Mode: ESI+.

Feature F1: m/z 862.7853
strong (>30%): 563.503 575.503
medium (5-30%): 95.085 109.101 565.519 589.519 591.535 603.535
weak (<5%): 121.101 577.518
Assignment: Lipid: TG 51:2 (C54H100O6, [M+NH4]+). Retention 755 s. Collision energy 35.
Peak formulas, by exact mass: 603.535: C39H71O4+; 591.535: C38H71O4+; 589.519: C38H69O4+; 577.518: C37H69O4+; 575.503: C37H67O4+; 565.519: C36H69O4+; 563.503: C36H67O4+; 109.101: C8H13+; 95.085: C7H11+

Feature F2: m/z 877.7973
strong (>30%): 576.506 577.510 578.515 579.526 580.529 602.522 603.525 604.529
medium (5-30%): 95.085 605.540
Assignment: Ion formula C54H105N2O6+; adduct and structure open. This ion alone may not settle the call. (p = 0.96). Retention 755 s. Collision energy 35.
Peak formulas, by exact mass: 604.529: C38H70NO4+; 580.529: C36H70NO4+; 578.515: C36H68NO4+; 95.085: C7H11+

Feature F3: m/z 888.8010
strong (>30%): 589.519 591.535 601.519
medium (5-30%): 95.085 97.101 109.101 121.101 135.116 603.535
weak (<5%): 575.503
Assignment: Level 3: TG 53:3 | C56H102O6 | [M+NH4]+. Only the total of carbons and double bonds is known. Retention 755 s. Collision energy 35.
Peak formulas, by exact mass: 603.535: C39H71O4+; 601.519: C39H69O4+; 591.535: C38H71O4+; 589.519: C38H69O4+; 575.503: C37H67O4+; 109.101: C8H13+; 97.101: C7H13+; 95.085: C7H11+

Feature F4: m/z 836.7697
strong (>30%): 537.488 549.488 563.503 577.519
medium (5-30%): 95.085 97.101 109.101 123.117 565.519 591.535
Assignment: Level 3: TG 49:1 | C52H98O6 | [M+NH4]+. Retention 755 s. Collision energy 35.
Peak formulas, by exact mass: 591.535: C38H71O4+; 577.519: C37H69O4+; 565.519: C36H69O4+; 563.503: C36H67O4+; 549.488: C35H65O4+; 537.488: C34H65O4+; 123.117: C9H15+; 109.101: C8H13+; 97.101: C7H13+; 95.085: C7H11+

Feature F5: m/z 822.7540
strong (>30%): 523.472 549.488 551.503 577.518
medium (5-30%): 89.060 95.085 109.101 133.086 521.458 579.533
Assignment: [M+NH4]+ of TG 48:1, C51H96O6 (rule-based lipid annotation). Retention 755 s. Collision energy 35.
Peak formulas, by exact mass: 579.533: C37H71O4+; 577.518: C37H69O4+; 551.503: C35H67O4+; 549.488: C35H65O4+; 523.472: C33H63O4+; 521.458: C33H61O4+; 109.101: C8H13+; 95.085: C7H11+

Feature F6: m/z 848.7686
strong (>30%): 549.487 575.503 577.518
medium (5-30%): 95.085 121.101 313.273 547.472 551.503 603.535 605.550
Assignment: Lipid: TG 50:2 (C53H98O6, [M+NH4]+). Retention 756 s. Collision energy 35.
Peak formulas, by exact mass: 605.550: C39H73O4+; 603.535: C39H71O4+; 577.518: C37H69O4+; 575.503: C37H67O4+; 551.503: C35H67O4+; 549.487: C35H65O4+; 547.472: C35H63O4+; 313.273: C19H37O3+; 95.085: C7H11+

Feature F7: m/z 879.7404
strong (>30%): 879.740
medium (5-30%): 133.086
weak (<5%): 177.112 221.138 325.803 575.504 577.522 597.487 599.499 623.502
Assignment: Best ion formula, uncertain: C55H100NaO6+. Retention 757 s. Collision energy 35.
Peak formulas, by exact mass: 879.740: C55H100NaO6+ (precursor); 623.502: C39H68NaO4+; 599.499: C37H68NaO4+; 575.504: C37H67O4+

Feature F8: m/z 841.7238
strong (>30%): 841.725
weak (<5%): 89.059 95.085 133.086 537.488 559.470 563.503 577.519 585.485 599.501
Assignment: Ion C52H98NaO6+, likely [M+Na]+ of C52H98O6; structure open. Likely class: Glycerolipids. (p = 0.96). Retention 757 s. Collision energy 35.
Peak formulas, by exact mass: 841.725: C52H98NaO6+ (precursor); 599.501: C37H68NaO4+; 585.485: C36H66NaO4+; 577.519: C37H69O4+; 563.503: C36H67O4+; 537.488: C34H65O4+; 95.085: C7H11+

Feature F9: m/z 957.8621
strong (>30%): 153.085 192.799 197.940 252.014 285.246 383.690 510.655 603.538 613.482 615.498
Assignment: No annotation. Retention 758 s. Collision energy 35.

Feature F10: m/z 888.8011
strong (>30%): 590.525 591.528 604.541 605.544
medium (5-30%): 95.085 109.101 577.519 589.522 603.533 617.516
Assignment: triacylglycerol; TG 53:3; C56H102O6; [M+NH4]+. Sum composition; the individual chains are not resolved. Retention 758 s. Collision energy 35.
Peak formulas, by exact mass: 617.516: C39H69O5+; 604.541: C39H72O4+•; 603.533: C39H71O4+; 590.525: C38H70O4+•; 577.519: C37H69O4+; 109.101: C8H13+; 95.085: C7H11+

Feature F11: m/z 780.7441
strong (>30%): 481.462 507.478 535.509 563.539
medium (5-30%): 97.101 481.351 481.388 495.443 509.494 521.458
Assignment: Ion C49H98NO5+, likely [M+NH4]+ of C49H94O5; structure open. Likely class: Glycerolipids. (p = 0.94). Retention 758 s. Collision energy 35.
Peak formulas, by exact mass: 563.539: C37H71O3+; 535.509: C35H67O3+; 507.478: C33H63O3+; 481.462: C31H61O3+; 97.101: C7H13+

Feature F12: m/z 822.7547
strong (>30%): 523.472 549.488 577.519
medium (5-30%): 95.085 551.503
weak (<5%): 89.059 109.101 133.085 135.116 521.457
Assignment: Lipid: TG 48:1 (C51H96O6, [M+NH4]+). Retention 759 s. Collision energy 35.
Peak formulas, by exact mass: 577.519: C37H69O4+; 551.503: C35H67O4+; 549.488: C35H65O4+; 523.472: C33H63O4+; 109.101: C8H13+; 95.085: C7H11+

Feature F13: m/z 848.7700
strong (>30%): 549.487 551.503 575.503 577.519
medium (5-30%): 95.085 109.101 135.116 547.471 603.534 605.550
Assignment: [M+NH4]+ of TG 50:2, C53H98O6 (rule-based lipid annotation). Only the total of carbons and double bonds is known. Retention 759 s. Collision energy 35.
Peak formulas, by exact mass: 605.550: C39H73O4+; 603.534: C39H71O4+; 577.519: C37H69O4+; 575.503: C37H67O4+; 551.503: C35H67O4+; 549.487: C35H65O4+; 547.471: C35H63O4+; 109.101: C8H13+; 95.085: C7H11+

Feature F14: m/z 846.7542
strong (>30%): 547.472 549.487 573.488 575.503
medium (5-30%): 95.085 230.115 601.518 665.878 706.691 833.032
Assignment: Lipid: TG 50:3 (C53H96O6, [M+NH4]+). Retention 761 s. Collision energy 35.
Peak formulas, by exact mass: 601.518: C39H69O4+; 575.503: C37H67O4+; 573.488: C37H65O4+; 549.487: C35H65O4+; 547.472: C35H63O4+; 95.085: C7H11+

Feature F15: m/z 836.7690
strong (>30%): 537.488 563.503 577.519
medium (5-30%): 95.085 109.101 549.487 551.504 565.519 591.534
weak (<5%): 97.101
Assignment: Level 3: TG 49:1 | C52H98O6 | [M+NH4]+. Sum composition; the individual chains are not resolved. Retention 762 s. Collision energy 35.
Peak formulas, by exact mass: 591.534: C38H71O4+; 577.519: C37H69O4+; 565.519: C36H69O4+; 563.503: C36H67O4+; 551.504: C35H67O4+; 549.487: C35H65O4+; 537.488: C34H65O4+; 109.101: C8H13+; 97.101: C7H13+; 95.085: C7H11+

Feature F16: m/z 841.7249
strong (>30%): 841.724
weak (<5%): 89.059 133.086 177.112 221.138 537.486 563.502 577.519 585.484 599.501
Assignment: Ion C52H98NaO6+, likely [M+Na]+ of C52H98O6; structure open. (p = 0.94). Retention 764 s. Collision energy 35.
Peak formulas, by exact mass: 841.724: C52H98NaO6+ (precursor); 599.501: C37H68NaO4+; 585.484: C36H66NaO4+; 577.519: C37H69O4+

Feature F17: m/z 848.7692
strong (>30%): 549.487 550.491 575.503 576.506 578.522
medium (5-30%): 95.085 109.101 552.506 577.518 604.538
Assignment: triacylglycerol; TG 50:2; C53H98O6; [M+NH4]+. Only the total of carbons and double bonds is known. Retention 764 s. Collision energy 35.
Peak formulas, by exact mass: 577.518: C37H69O4+; 575.503: C37H67O4+; 549.487: C35H65O4+; 109.101: C8H13+; 95.085: C7H11+

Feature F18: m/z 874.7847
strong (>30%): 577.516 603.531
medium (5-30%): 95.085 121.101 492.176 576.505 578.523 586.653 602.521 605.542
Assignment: Ion C55H104NO6+, likely [M+NH4]+ of C55H100O6; structure open. Likely class: Glycerolipids. (p = 0.94). Retention 764 s. Collision energy 35.
Peak formulas, by exact mass: 603.531: C39H71O4+; 577.516: C37H69O4+; 95.085: C7H11+

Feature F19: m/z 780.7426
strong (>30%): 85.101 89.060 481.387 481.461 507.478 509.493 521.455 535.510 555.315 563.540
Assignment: Ion C49H98NO5+, likely [M+NH4]+ of C49H94O5; structure open. (p = 0.93). Retention 765 s. Collision energy 35.
Peak formulas, by exact mass: 563.540: C37H71O3+; 535.510: C35H67O3+; 509.493: C33H65O3+; 507.478: C33H63O3+; 481.461: C31H61O3+; 85.101: C6H13+

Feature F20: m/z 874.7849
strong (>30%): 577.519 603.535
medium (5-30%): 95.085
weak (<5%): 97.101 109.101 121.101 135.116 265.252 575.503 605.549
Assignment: Level 3: TG 52:3 | C55H100O6 | [M+NH4]+. Retention 767 s. Collision energy 35.
Peak formulas, by exact mass: 603.535: C39H71O4+; 577.519: C37H69O4+; 575.503: C37H67O4+; 265.252: C18H33O+; 109.101: C8H13+; 95.085: C7H11+

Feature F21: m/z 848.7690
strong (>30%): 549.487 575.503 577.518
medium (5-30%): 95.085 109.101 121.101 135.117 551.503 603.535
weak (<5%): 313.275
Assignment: [M+NH4]+ of TG 50:2, C53H98O6 (rule-based lipid annotation). Retention 767 s. Collision energy 35.
Peak formulas, by exact mass: 603.535: C39H71O4+; 577.518: C37H69O4+; 575.503: C37H67O4+; 551.503: C35H67O4+; 549.487: C35H65O4+; 313.275: C19H37O3+; 109.101: C8H13+; 95.085: C7H11+

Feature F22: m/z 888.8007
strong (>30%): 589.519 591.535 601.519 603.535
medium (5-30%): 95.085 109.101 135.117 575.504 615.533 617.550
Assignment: triacylglycerol; TG 53:3; C56H102O6; [M+NH4]+. Retention 767 s. Collision energy 35.
Peak formulas, by exact mass: 617.550: C40H73O4+; 615.533: C40H71O4+; 603.535: C39H71O4+; 601.519: C39H69O4+; 591.535: C38H71O4+; 589.519: C38H69O4+; 575.504: C37H67O4+; 109.101: C8H13+; 95.085: C7H11+

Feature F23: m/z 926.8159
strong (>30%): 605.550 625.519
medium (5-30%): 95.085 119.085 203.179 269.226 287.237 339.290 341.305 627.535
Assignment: [M+NH4]+ of TG 56:5, C59H104O6 (rule-based lipid annotation). Retention 767 s. Collision energy 35.
Peak formulas, by exact mass: 627.535: C41H71O4+; 625.519: C41H69O4+; 605.550: C39H73O4+; 341.305: C21H41O3+; 339.290: C21H39O3+; 287.237: C20H31O+; 269.226: C20H29+; 203.179: C15H23+; 119.085: C9H11+; 95.085: C7H11+

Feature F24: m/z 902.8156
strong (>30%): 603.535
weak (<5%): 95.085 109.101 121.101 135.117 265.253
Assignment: Lipid: TG 54:3 (C57H104O6, [M+NH4]+). Retention 767 s. Collision energy 35.
Peak formulas, by exact mass: 603.535: C39H71O4+; 265.253: C18H33O+; 95.085: C7H11+

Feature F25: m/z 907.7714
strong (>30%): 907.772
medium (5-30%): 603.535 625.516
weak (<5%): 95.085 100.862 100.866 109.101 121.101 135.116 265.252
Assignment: Ion C57H104NaO6+, likely [M+Na]+ of C57H104O6; structure open. Likely class: Glycerolipids. (p = 0.95). Retention 769 s. Collision energy 35.
Peak formulas, by exact mass: 907.772: C57H104NaO6+ (precursor); 603.535: C39H71O4+; 265.252: C18H33O+; 109.101: C8H13+; 95.085: C7H11+

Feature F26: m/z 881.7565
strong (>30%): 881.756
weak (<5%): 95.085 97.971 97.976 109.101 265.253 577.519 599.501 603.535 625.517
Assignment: Ion C55H102NaO6+, likely [M+Na]+ of C55H102O6; structure open. (p = 0.96). Retention 769 s. Collision energy 35.
Peak formulas, by exact mass: 881.756: C55H102NaO6+ (precursor); 625.517: C39H70NaO4+; 603.535: C39H71O4+; 577.519: C37H69O4+; 265.253: C18H33O+; 109.101: C8H13+; 95.085: C7H11+

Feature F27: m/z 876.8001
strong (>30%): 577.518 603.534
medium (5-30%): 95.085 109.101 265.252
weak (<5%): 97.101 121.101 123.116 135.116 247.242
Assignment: Level 3: TG 52:2 | C55H102O6 | [M+NH4]+. Retention 770 s. Collision energy 35.
Peak formulas, by exact mass: 603.534: C39H71O4+; 577.518: C37H69O4+; 265.252: C18H33O+; 109.101: C8H13+; 95.085: C7H11+

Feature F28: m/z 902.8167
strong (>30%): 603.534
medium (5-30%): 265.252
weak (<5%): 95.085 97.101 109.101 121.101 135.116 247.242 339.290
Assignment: Level 3: TG 54:3 | C57H104O6 | [M+NH4]+. Retention 771 s. Collision energy 35.
Peak formulas, by exact mass: 603.534: C39H71O4+; 265.252: C18H33O+; 95.085: C7H11+

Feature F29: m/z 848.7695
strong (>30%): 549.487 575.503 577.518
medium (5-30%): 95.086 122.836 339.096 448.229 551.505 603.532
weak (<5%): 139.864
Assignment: [M+NH4]+ of TG 50:2, C53H98O6 (rule-based lipid annotation). Retention 771 s. Collision energy 35.
Peak formulas, by exact mass: 603.532: C39H71O4+; 577.518: C37H69O4+; 575.503: C37H67O4+; 549.487: C35H65O4+; 95.086: C7H11+

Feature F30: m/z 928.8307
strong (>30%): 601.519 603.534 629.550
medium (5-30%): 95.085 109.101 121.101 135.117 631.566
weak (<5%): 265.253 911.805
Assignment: Lipid: TG 56:4 (C59H106O6, [M+NH4]+). Retention 772 s. Collision energy 35.
Peak formulas, by exact mass: 631.566: C41H75O4+; 629.550: C41H73O4+; 603.534: C39H71O4+; 601.519: C39H69O4+; 265.253: C18H33O+; 109.101: C8H13+; 95.085: C7H11+

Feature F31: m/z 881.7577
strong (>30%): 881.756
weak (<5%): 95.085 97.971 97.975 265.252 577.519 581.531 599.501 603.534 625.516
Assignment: Ion C55H102NaO6+, likely [M+Na]+ of C55H102O6; structure open. (p = 0.95). Retention 772 s. Collision energy 35.
Peak formulas, by exact mass: 881.756: C55H102NaO6+ (precursor); 625.516: C39H70NaO4+; 603.534: C39H71O4+; 577.519: C37H69O4+; 265.252: C18H33O+; 95.085: C7H11+

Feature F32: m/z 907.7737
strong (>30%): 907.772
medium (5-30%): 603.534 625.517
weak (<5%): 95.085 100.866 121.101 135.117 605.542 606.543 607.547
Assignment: Ion C57H104NaO6+, likely [M+Na]+ of C57H104O6; structure open. (p = 0.97). Retention 775 s. Collision energy 35.
Peak formulas, by exact mass: 907.772: C57H104NaO6+ (precursor); 603.534: C39H71O4+; 95.085: C7H11+

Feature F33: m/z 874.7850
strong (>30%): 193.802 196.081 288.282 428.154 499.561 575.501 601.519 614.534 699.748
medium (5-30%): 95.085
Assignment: Ion formula C55H104NO6+; adduct and structure open. Likely class: Glycerolipids. (p = 0.91). Retention 775 s. Collision energy 35.
Peak formulas, by exact mass: 614.534: C36H72NO6+; 601.519: C39H69O4+; 575.501: C37H67O4+; 288.282: C21H36+•; 196.081: C6H14NO6+; 95.085: C7H11+

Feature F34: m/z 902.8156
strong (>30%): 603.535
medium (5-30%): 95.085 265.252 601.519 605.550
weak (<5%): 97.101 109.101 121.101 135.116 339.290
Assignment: Lipid: TG 54:3 (C57H104O6, [M+NH4]+). Retention 777 s. Collision energy 35.
Peak formulas, by exact mass: 605.550: C39H73O4+; 603.535: C39H71O4+; 601.519: C39H69O4+; 265.252: C18H33O+; 95.085: C7H11+

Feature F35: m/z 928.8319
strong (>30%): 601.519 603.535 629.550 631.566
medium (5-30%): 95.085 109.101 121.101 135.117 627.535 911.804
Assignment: triacylglycerol; TG 56:4; C59H106O6; [M+NH4]+. Retention 778 s. Collision energy 35.
Peak formulas, by exact mass: 911.804: C59H107O6+ loss of NH3; 631.566: C41H75O4+; 629.550: C41H73O4+; 627.535: C41H71O4+; 603.535: C39H71O4+; 601.519: C39H69O4+; 109.101: C8H13+; 95.085: C7H11+

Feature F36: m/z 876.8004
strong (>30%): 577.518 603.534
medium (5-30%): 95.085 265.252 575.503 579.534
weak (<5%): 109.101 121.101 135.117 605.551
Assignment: [M+NH4]+ of TG 52:2, C55H102O6 (rule-based lipid annotation). Retention 779 s. Collision energy 35.
Peak formulas, by exact mass: 603.534: C39H71O4+; 579.534: C37H71O4+; 577.518: C37H69O4+; 575.503: C37H67O4+; 265.252: C18H33O+; 109.101: C8H13+; 95.085: C7H11+

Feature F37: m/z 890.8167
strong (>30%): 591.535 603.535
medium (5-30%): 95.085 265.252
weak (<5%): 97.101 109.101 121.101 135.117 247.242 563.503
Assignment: Level 3: TG 53:2 | C56H104O6 | [M+NH4]+. Retention 779 s. Collision energy 35.
Peak formulas, by exact mass: 603.535: C39H71O4+; 591.535: C38H71O4+; 265.252: C18H33O+; 109.101: C8H13+; 95.085: C7H11+

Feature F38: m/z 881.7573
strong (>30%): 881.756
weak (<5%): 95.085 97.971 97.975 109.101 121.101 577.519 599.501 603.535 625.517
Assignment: Ion C55H102NaO6+, likely [M+Na]+ of C55H102O6; structure open. (p = 0.95). Retention 779 s. Collision energy 35.
Peak formulas, by exact mass: 881.756: C55H102NaO6+ (precursor); 625.517: C39H70NaO4+; 603.535: C39H71O4+; 577.519: C37H69O4+; 109.101: C8H13+; 95.085: C7H11+

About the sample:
Organism or sample type: Homo sapiens
Instrument: Obitrap ID-X Tribrid
Method: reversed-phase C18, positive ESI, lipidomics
Decomposition stage: Skeletonised
Material: tibial bone
Time: 872 days post-mortem
Clinical group: deceased body donor
Data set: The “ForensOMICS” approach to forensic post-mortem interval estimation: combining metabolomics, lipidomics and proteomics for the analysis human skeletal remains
